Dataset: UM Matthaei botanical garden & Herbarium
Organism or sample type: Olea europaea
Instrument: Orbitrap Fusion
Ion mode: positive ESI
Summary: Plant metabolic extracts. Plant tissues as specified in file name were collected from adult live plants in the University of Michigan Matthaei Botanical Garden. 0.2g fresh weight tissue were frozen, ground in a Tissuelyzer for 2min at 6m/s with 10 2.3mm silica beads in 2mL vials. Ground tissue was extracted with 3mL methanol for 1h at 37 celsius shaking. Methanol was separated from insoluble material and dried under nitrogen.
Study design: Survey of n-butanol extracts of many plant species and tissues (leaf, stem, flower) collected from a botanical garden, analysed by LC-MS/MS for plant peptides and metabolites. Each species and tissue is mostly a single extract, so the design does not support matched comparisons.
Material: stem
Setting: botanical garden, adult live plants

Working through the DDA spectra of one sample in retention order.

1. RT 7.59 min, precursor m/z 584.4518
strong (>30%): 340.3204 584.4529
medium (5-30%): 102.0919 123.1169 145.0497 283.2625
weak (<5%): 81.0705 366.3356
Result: Ion C33H62NO7+, likely [M+H]+ of C33H61NO7; structure open. Confidence 0.91.
Structure candidates for C33H61NO7 [M+H]+, most likely first: CCCCCCCCCCCCCCCC(=O)OCCN1C(C)(C)CC(OC(=O)CCC(=O)OCCO)CC1(C)C (in silico), p=19% | none of these, p=81%
Assigned peaks: 81.0705 C6H9+ | 102.0919 C5H12NO+ | 123.1169 C9H15+ | 145.0497 C6H9O4+ | 283.2625 C18H35O2+ | 340.3204 C21H42NO2+ | 366.3356 C23H44NO2+ | 584.4529 C33H62NO7+ precursor

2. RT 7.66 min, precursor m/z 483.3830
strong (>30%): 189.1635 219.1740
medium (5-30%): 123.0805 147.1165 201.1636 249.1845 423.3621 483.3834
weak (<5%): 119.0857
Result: Ion C32H51O3+, likely [M+H]+ of C32H50O3; structure open. Confidence 0.77.
Assigned peaks: 119.0857 C9H11+ | 123.0805 C8H11O+ | 147.1165 C11H15+ | 189.1635 C14H21+ | 201.1636 C15H21+ | 219.1740 C15H23O+ | 249.1845 C16H25O2+ | 423.3621 C30H47O+ | 483.3834 C32H51O3+ precursor

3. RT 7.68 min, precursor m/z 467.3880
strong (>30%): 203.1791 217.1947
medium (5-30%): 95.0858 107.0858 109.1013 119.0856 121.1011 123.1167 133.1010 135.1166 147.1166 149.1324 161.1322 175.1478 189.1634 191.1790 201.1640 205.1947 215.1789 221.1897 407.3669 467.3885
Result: The ion is C32H51O2+. Class: Prenol lipids. Confidence 1.00.
Assigned peaks: 95.0858 C7H11+ | 107.0858 C8H11+ | 109.1013 C8H13+ | 119.0856 C9H11+ | 121.1011 C9H13+ | 123.1167 C9H15+ | 133.1010 C10H13+ | 135.1166 C10H15+ | 147.1166 C11H15+ | 149.1324 C11H17+ | 161.1322 C12H17+ | 175.1478 C13H19+ | 189.1634 C14H21+ | 191.1790 C14H23+ | 201.1640 C15H21+ | 203.1791 C15H23+ | 205.1947 C15H25+ | 215.1789 C16H23+ | 217.1947 C16H25+ | 221.1897 C15H25O+ | 407.3669 C30H47+ | 467.3885 C32H51O2+ precursor

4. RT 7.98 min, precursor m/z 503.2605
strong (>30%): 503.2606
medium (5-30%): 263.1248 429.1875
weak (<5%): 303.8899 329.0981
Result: The ion is C26H40NaO8+. Confidence 0.97.
Assigned peaks: 263.1248 C13H20NaO4+ | 329.0981 C16H18NaO6+ | 429.1875 C22H30NaO7+ | 503.2606 C26H40NaO8+ precursor

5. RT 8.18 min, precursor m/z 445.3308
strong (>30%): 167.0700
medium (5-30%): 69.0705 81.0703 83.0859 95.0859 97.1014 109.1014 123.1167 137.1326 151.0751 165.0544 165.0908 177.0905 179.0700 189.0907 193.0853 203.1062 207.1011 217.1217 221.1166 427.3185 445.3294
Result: The ion is C28H45O4+. Class: Prenol lipids. Confidence 0.92.
Assigned peaks: 69.0705 C5H9+ | 81.0703 C6H9+ | 83.0859 C6H11+ | 95.0859 C7H11+ | 97.1014 C7H13+ | 109.1014 C8H13+ | 123.1167 C9H15+ | 137.1326 C10H17+ | 151.0751 C9H11O2+ | 165.0544 C9H9O3+ | 165.0908 C10H13O2+ | 167.0700 C9H11O3+ | 177.0905 C11H13O2+ | 179.0700 C10H11O3+ | 189.0907 C12H13O2+ | 193.0853 C11H13O3+ | 203.1062 C13H15O2+ | 207.1011 C12H15O3+ | 217.1217 C14H17O2+ | 221.1166 C13H17O3+ | 427.3185 C28H43O3+ | 445.3294 C28H45O4+ precursor

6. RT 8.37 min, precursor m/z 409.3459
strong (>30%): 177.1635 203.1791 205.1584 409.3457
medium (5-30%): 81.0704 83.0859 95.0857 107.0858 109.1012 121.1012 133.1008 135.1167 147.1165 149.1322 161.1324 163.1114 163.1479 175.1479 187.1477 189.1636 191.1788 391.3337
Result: The ion is C29H45O+. Class: Prenol lipids. Confidence 0.99.
Assigned peaks: 81.0704 C6H9+ | 83.0859 C6H11+ | 95.0857 C7H11+ | 107.0858 C8H11+ | 109.1012 C8H13+ | 121.1012 C9H13+ | 133.1008 C10H13+ | 135.1167 C10H15+ | 147.1165 C11H15+ | 149.1322 C11H17+ | 161.1324 C12H17+ | 163.1114 C11H15O+ | 163.1479 C12H19+ | 175.1479 C13H19+ | 177.1635 C13H21+ | 187.1477 C14H19+ | 189.1636 C14H21+ | 191.1788 C14H23+ | 203.1791 C15H23+ | 205.1584 C14H21O+ | 409.3457 C29H45O+ precursor
